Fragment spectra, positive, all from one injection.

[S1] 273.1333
	97.0649(9) [C6H9O+]
	111.0441(27) [C6H7O2+]
	113.0598(19) [C6H9O2+]
	121.0648(6) [C8H9O+]
	125.0599(8) [C7H9O2+]
	135.0805(9) [C9H11O+]
	149.0963(7) [C10H13O+]
	163.0755(18) [C10H11O2+]
	177.0912(24) [C11H13O2+ (loss of C2H8O4)]
	181.0860(100) [C10H13O3+ (loss of C3H8O3)]
	195.1017(20) [C11H15O3+ (loss of C2H6O3)]
	205.0862(15) [C12H13O3+ (loss of CH8O3)]
	223.0967(46) [C12H15O4+ (loss of CH6O2)]
	241.1071(23) [C12H17O5+ (loss of CH4O)]
Assignment: Ion formula C13H21O6+; adduct and structure open. Estimated probability 1.00. It comes off at 4.3 min.

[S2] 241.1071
	95.0856(24) [C7H11+]
	107.0856(24) [C8H11+]
	111.0442(35) [C6H7O2+]
	113.0598(18) [C6H9O2+]
	119.0857(19) [C9H11+]
	135.0805(25) [C9H11O+]
	149.0963(19) [C10H13O+ (loss of C2H4O4)]
	163.0755(28) [C10H11O2+ (loss of C2H6O3)]
	177.0912(29) [C11H13O2+ (loss of CH2O2 + H2O)]
	181.0861(100) [C10H13O3+ (loss of C2H4O2)]
	195.1015(26) [C11H15O3+ (loss of CH2O2)]
	205.1225(18)
	223.0969(37) [C12H15O4+ (loss of H2O)]
	241.1055(23) [C12H17O5+ precursor]
Assignment: Ion formula C12H17O5+; adduct and structure open. Estimated probability 1.00. May be an in-source fragment of S1. It comes off at 4.3 min.

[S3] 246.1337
	119.0856(3)
	137.0597(2)
	147.0805(41) [C10H11O+ (loss of CH9NO4)]
	165.0911(100) [C10H13O2+ (loss of CH7NO3)]
	169.0859(4)
	175.0754(4)
	183.1017(2)
	193.0860(32) [C11H13O3+ (loss of 2 H2O + NH3)]
	193.1218(2)
	211.0966(47) [C11H15O4+ (loss of H2O + NH3)]
	229.1072(2)
Assignment: C11H20NO5+; most likely C11H16O5 as [M+NH4]+. No structure assigned. Estimated probability 0.98. It comes off at 4.3 min.

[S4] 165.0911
	81.0701(3)
	91.0543(13) [C7H7+ (loss of C3H6O2)]
	93.0699(3)
	95.0855(5) [C7H11+ (loss of C3H2O2)]
	105.0700(4)
	107.0492(3)
	109.1012(3)
	117.0699(4)
	119.0856(42) [C9H11+ (loss of CH2O2)]
	123.0805(16) [C8H11O+ (loss of C2H2O)]
	137.0598(7) [C8H9O2+ (loss of C2H4)]
	137.0961(5) [C9H13O+ (loss of CO)]
	147.0805(100) [C10H11O+ (loss of H2O)]
	165.0909(34) [C10H13O2+ precursor]
Assignment: Ion formula C10H13O2+; adduct and structure open. Estimated probability 1.00. Co-elutes with S3, which gives this ion as a fragment: possibly formed in the source. It comes off at 4.3 min.

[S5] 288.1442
	81.0337(25) [C5H5O+]
	141.0547(20) [C7H9O3+]
	151.0755(18) [C9H11O2+]
	175.0755(33) [C11H11O2+]
	179.0703(35) [C10H11O3+]
	193.0861(11) [C11H13O3+ (loss of C2H9NO3)]
	197.0809(64) [C10H13O4+ (loss of C3H9NO2)]
	203.0703(29) [C12H11O3+ (loss of CH11NO3)]
	207.1016(14) [C12H15O3+ (loss of CH7NO3)]
	221.0810(18) [C12H13O4+ (loss of CH9NO2)]
	235.0967(100) [C13H15O4+ (loss of 2 H2O + NH3)]
	239.0915(20) [C12H15O5+ (loss of CH7NO)]
	253.1072(30) [C13H17O5+ (loss of H2O + NH3)]
	271.1178(82) [C13H19O6+ (loss of NH3)]
Assignment: C13H22NO6+; most likely C13H18O6 as [M+NH4]+. No structure assigned. Estimated probability 0.99. It comes off at 4.3 min.

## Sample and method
Source given for the study: environmental samples
Instrument: Q Exactive
Study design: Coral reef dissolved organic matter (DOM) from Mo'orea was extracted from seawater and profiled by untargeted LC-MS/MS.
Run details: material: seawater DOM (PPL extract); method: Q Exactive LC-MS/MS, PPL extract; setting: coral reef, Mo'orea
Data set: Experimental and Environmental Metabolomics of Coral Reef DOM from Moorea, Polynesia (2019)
